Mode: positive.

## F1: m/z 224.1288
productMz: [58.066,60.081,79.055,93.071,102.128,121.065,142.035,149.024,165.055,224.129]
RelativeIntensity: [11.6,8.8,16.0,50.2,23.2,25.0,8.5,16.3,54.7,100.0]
label: ["C3H8N+","C3H10N+","C6H7+","C7H9+",null,"C8H9O+",null,null,"C9H9O3+","precursor"]
What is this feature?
Ion formula C12H18NO3+; adduct and structure open. Retention 6.4 min.

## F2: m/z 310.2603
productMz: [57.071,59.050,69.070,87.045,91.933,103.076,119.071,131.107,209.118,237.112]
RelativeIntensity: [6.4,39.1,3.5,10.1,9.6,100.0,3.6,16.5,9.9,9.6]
label: ["C4H9+","C3H7O+",null,"C4H7O2+",null,"C5H11O2+",null,"C7H15O2+",null,null]
Identity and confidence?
C15H36NO5+; most likely C15H32O5 as [M+NH4]+. No structure assigned. Retention 6.4 min.
Chance of each structure for C15H32O5 [M+NH4]+: 0.19 CCCCOCCOCCOCOCCOCCCC (in silico) | 0.81 none of these

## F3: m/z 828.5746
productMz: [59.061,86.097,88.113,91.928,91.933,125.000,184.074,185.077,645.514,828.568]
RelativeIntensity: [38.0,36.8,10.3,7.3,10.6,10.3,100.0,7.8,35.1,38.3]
label: [null,"C5H12N+","C5H14N+",null,null,null,null,null,null,"precursor"]
What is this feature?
Ion formula C43H84NNaO10P+; adduct and structure open. This ion alone may not settle the call. Retention 6.5 min.

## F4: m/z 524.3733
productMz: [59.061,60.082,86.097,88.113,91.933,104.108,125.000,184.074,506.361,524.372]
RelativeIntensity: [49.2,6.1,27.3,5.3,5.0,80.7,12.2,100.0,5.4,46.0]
label: [null,"C3H10N+","C5H12N+","C5H14N+",null,"C5H14NO+","C2H6O4P+",null,"C26H53NO6P+","precursor"]
Which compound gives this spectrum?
[M+H]+ of LPC 18:0, C26H54NO7P (rule-based lipid annotation). Branching and the place of the chain on the backbone are not determined. Retention 6.5 min.

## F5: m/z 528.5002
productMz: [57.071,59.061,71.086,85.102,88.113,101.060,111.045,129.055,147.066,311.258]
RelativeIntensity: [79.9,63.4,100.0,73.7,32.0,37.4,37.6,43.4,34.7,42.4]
label: ["C4H9+",null,"C5H11+","C6H13+",null,"C5H9O2+","C6H7O2+","C6H9O3+","C6H11O4+",null]
Identity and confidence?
Ion formula C32H66NO4+; adduct and structure open. Retention 6.5 min.

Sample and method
Organism or sample type: Homo sapiens
MS platform: Q-Exactive
Preparation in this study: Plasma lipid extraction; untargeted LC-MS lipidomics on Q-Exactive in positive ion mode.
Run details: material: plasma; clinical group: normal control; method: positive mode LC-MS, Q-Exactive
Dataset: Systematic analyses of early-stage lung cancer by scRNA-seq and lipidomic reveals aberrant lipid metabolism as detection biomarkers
